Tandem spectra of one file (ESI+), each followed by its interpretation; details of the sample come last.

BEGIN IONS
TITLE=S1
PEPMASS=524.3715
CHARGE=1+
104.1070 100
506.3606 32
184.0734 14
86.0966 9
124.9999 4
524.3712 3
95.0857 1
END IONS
The ion is C26H55NO7P+. Likely class: Glycerophospholipids. Confidence 0.99. tR 4.2 min.
Annotated peaks: 524.3712: C26H55NO7P+ (precursor); 506.3606: C26H53NO6P+ (H2O lost); 184.0734: C5H15NO4P+; 124.9999: C2H6O4P+; 104.1070: C5H14NO+; 86.0966: C5H12N+

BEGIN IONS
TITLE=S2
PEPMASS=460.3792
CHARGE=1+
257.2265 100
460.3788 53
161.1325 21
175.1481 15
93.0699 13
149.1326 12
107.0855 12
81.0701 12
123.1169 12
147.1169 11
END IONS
Tentative composition C29H50NO3+. Confidence 0.78. tR 4.1 min.
Annotated peaks: 460.3788: C29H50NO3+ (precursor); 257.2265: C19H29+; 175.1481: C13H19+; 161.1325: C12H17+; 149.1326: C11H17+; 147.1169: C11H15+; 123.1169: C9H15+; 107.0855: C8H11+; 93.0699: C7H9+; 81.0701: C6H9+

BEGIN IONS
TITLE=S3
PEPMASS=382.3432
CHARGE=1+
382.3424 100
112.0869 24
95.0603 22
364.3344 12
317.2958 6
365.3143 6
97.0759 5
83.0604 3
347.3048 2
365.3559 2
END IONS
The ion is C22H44N3O2+. Confidence 0.94. tR 4.1 min.
Annotated peaks: 382.3424: C22H44N3O2+ (precursor); 365.3143: C22H41N2O2+ (NH3 lost); 364.3344: C22H42N3O+ (H2O lost); 347.3048: C22H39N2O+ (H2O + NH3 lost); 317.2958: C21H37N2+ (CH7NO2 lost); 112.0869: C5H10N3+; 97.0759: C5H9N2+; 95.0603: C5H7N2+; 83.0604: C4H7N2+

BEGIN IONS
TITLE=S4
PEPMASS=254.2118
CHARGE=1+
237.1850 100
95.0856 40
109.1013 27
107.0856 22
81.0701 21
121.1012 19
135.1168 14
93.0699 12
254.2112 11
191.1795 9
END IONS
The ion is C15H28NO2+. Confidence 0.97. tR 4.2 min.
Annotated peaks: 254.2112: C15H28NO2+ (precursor); 237.1850: C15H25O2+ (NH3 lost); 191.1795: C14H23+ (CH5NO2 lost); 135.1168: C10H15+; 121.1012: C9H13+; 109.1013: C8H13+; 107.0856: C8H11+; 95.0856: C7H11+; 93.0699: C7H9+; 81.0701: C6H9+

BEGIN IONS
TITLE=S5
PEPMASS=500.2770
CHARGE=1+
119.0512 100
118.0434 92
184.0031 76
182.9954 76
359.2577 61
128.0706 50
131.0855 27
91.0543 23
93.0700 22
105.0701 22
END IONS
Fragments are those of a lysophosphatidylethanolamine. Mass fits LPE 20:5, C25H42NO7P, as [M+H]+. tR 4.1 min.
Annotated peaks: 359.2577: C23H35O3+; 131.0855: C10H11+; 128.0706: C6H10NO2+; 105.0701: C8H9+; 93.0700: C7H9+; 91.0543: C7H7+

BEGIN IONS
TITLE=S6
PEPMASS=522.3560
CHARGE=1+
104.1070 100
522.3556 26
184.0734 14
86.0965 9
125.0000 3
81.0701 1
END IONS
The ion is C26H53NO7P+. Likely class: Glycerophospholipids. Confidence 1.00. tR 4.2 min.
Annotated peaks: 522.3556: C26H53NO7P+ (precursor); 184.0734: C5H15NO4P+; 104.1070: C5H14NO+; 86.0965: C5H12N+

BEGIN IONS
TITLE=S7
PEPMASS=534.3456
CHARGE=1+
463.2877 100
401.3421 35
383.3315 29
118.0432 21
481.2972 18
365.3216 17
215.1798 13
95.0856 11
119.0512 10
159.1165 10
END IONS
C27H52NO7S+; most likely C27H48O7S as [M+NH4]+. No structure assigned. Confidence 0.96. tR 4.1 min.
Annotated peaks: 481.2972: C27H45O5S+ (2 H2O + NH3 lost); 463.2877: C27H43O4S+ (H9NO3 lost); 215.1798: C16H23+; 159.1165: C12H15+; 95.0856: C7H11+
Chance of each structure for C27H48O7S [M+NH4]+: CC(CCCC(C)C1CCC2C3C(O)CC4CC(O)CCC4(C)C3CC(O)C12C)COS(=O)(=O)O (in silico) (13%); other (87%)

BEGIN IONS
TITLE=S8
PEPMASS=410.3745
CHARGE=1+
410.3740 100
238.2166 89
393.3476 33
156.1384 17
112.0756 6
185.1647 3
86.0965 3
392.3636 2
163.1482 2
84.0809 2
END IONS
C24H48N3O2+; most likely C24H47N3O2 as [M+H]+. No structure assigned. Confidence 0.94. tR 4.1 min.
Annotated peaks: 410.3740: C24H48N3O2+ (precursor); 393.3476: C24H45N2O2+ (NH3 lost); 238.2166: C15H28NO+; 156.1384: C9H18NO+; 112.0756: C6H10NO+

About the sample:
Organism or sample type: Tunicata
MS platform: Q Exactive
Preparation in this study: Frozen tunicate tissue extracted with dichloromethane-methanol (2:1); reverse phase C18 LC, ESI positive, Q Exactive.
Material: tunicate tissue
Extract: dichloromethane-methanol (2:1)
Strain: Didemnum sp - Black and cream patch
Method: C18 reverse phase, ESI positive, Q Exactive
Dataset: IIN OSU South African Tunicate samples curated
